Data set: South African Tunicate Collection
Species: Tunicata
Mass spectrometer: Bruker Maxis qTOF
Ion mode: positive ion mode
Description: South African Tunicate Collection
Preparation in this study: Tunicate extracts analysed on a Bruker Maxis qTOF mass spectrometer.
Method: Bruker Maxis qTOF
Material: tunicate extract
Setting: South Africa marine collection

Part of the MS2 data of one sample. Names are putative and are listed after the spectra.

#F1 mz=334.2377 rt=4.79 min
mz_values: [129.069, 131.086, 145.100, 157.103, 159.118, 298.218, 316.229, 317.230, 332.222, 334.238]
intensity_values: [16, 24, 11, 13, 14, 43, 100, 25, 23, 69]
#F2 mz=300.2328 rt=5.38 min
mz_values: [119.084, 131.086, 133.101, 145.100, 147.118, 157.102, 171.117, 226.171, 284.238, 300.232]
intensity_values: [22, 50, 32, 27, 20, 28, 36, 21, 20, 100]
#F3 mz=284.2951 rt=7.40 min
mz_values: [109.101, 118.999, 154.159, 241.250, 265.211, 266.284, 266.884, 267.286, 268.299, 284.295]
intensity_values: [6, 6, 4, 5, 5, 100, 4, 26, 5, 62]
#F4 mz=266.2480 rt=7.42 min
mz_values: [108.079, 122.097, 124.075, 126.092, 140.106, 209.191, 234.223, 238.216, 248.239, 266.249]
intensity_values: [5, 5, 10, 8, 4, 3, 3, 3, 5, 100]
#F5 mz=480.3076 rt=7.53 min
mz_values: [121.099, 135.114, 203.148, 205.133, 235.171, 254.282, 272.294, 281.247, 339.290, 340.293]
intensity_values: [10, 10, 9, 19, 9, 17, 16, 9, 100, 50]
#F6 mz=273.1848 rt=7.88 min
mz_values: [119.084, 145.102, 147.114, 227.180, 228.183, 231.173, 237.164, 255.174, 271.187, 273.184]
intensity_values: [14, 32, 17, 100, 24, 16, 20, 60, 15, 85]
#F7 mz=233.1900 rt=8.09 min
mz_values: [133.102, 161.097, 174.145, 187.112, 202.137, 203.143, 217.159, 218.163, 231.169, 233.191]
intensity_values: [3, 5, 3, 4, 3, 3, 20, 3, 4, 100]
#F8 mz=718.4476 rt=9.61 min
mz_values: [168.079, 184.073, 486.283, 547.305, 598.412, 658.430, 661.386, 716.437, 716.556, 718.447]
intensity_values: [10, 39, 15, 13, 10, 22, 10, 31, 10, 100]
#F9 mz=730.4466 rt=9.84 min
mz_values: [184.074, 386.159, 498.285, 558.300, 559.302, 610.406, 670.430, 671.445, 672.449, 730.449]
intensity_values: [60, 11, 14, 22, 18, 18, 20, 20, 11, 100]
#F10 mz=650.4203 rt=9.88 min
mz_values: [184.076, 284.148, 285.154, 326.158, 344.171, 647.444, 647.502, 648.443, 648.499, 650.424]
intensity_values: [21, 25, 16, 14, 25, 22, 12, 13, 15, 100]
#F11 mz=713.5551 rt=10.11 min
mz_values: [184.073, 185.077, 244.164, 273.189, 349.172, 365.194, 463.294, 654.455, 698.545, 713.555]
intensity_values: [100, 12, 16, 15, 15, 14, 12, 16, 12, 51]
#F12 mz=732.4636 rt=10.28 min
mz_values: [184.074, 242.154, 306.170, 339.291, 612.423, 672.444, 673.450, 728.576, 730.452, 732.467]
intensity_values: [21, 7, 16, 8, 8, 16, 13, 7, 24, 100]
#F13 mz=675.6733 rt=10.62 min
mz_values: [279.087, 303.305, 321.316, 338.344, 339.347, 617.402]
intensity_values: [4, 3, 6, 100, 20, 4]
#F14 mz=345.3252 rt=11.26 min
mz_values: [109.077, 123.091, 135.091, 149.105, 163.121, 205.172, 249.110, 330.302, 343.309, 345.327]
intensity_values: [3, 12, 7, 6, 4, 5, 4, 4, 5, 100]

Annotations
F1 (334.2377): Ion formula C20H32NO3+; adduct and structure open.
Annotated peaks: m/z 129.069 C10H9+ | m/z 131.086 C10H11+ | m/z 157.103 C12H13+ | m/z 159.118 C12H15+ | m/z 298.218 C20H28NO+ | m/z 316.229 C20H30NO2+ | m/z 334.238 C20H32NO3+ precursor
F2 (300.2328): Ion formula probably C20H30NO+.
Annotated peaks: m/z 131.086 C10H11+ | m/z 133.101 C10H13+ | m/z 145.100 C11H13+ | m/z 147.118 C11H15+ | m/z 157.102 C12H13+ | m/z 171.117 C13H15+ | m/z 300.232 C20H30NO+ precursor
F3 (284.2951): C18H38NO+; most likely C18H37NO as [M+H]+. No structure assigned.
Annotated peaks: m/z 109.101 C8H13+ | m/z 154.159 C10H20N+ | m/z 266.284 C18H36N+ | m/z 284.295 C18H38NO+ precursor
F4 (266.2480): Ion formula C17H32NO+; adduct and structure open.
Annotated peaks: m/z 122.097 C8H12N+ | m/z 124.075 C7H10NO+ | m/z 126.092 C7H12NO+ | m/z 140.106 C8H14NO+ | m/z 209.191 C14H25O+ | m/z 234.223 C16H28N+ | m/z 238.216 C15H28NO+ | m/z 248.239 C17H30N+ | m/z 266.249 C17H32NO+ precursor
F5 (480.3076): Ion formula C23H47NO7P+; adduct and structure open. Likely class: Glycerophospholipids.
Annotated peaks: m/z 235.171 C15H23O2+ | m/z 272.294 C17H38NO+ | m/z 281.247 C18H33O2+ | m/z 339.290 C21H39O3+
F6 (273.1848): Ion formula C18H25O2+; adduct and structure open.
Annotated peaks: m/z 145.102 C11H13+ | m/z 227.180 C17H23+ | m/z 231.173 C16H23O+ | m/z 237.164 C18H21+ | m/z 255.174 C18H23O+ | m/z 273.184 C18H25O2+ precursor
F7 (233.1900): Ion formula C16H25O+; adduct and structure open.
Possible structures for C16H24O [M+H]+ (probability): 0.32 1-(2,6,6-Trimethyl-2-cyclohexen-1-yl)-1,6-heptadien-3-one, C=CCCC(=O)C=CC1C(C)=CCCC1(C)C | 0.09 5-tert-butyl-1-ethyl-2-methoxy-3-prop-1-en-2-ylbenzene, C=C(C)c1cc(C(C)(C)C)cc(CC)c1OC | 0.59 other
Annotated peaks: m/z 133.102 C10H13+ | m/z 161.097 C11H13O+ | m/z 203.143 C14H19O+ | m/z 217.159 C15H21O+ | m/z 233.191 C16H25O+ precursor
F8 (718.4476): Fragments are those of a phosphatidylcholine. Mass fits PC 32:8, C40H64NO8P, as [M+H]+. Sum composition; the individual chains are not resolved.
Annotated peaks: m/z 168.079 C5H15NO3P+ | m/z 184.073 C5H15NO4P+ | m/z 661.386 C37H58O8P+ | m/z 718.447 C40H65NO8P+ precursor
F9 (730.4466): Level 4: C41H65NO8P+.
Annotated peaks: m/z 184.074 C5H15NO4P+ | m/z 558.300 C31H45NO6P+ | m/z 610.406 C37H57NO4P+ | m/z 671.445 C40H64O6P+ | m/z 730.449 C41H65NO8P+ precursor
F10 (650.4203): Lipid: PC O-28:7 (C36H60NO7P, [M+H]+).
Annotated peaks: m/z 184.076 C12H10NO+ | m/z 650.424 C36H61NO7P+ precursor
F11 (713.5551): Level 4: C40H78N2O6P+.
Annotated peaks: m/z 184.073 C5H15NO4P+ | m/z 463.294 C22H44N2O6P+ | m/z 713.555 C40H78N2O6P+ precursor
F12 (732.4636): Level 4: C41H67NO8P+.
Annotated peaks: m/z 184.074 C5H15NO4P+ | m/z 306.170 C17H24NO4+ | m/z 339.291 C21H39O3+ | m/z 672.444 C39H63NO6P+ | m/z 732.467 C41H67NO8P+ precursor
F13 (675.6733): Ion formula C44H87N2O2+; adduct and structure open. Likely class: Fatty Acyls.
Annotated peaks: m/z 321.316 C22H41O+ | m/z 338.344 C22H44NO+
F14 (345.3252): Ion formula C23H41N2+; adduct and structure open. Another ion of the same compound would help confirm this.
Annotated peaks: m/z 109.077 C6H9N2+ | m/z 123.091 C7H11N2+ | m/z 135.091 C8H11N2+ | m/z 205.172 C13H21N2+ | m/z 345.327 C23H41N2+ precursor
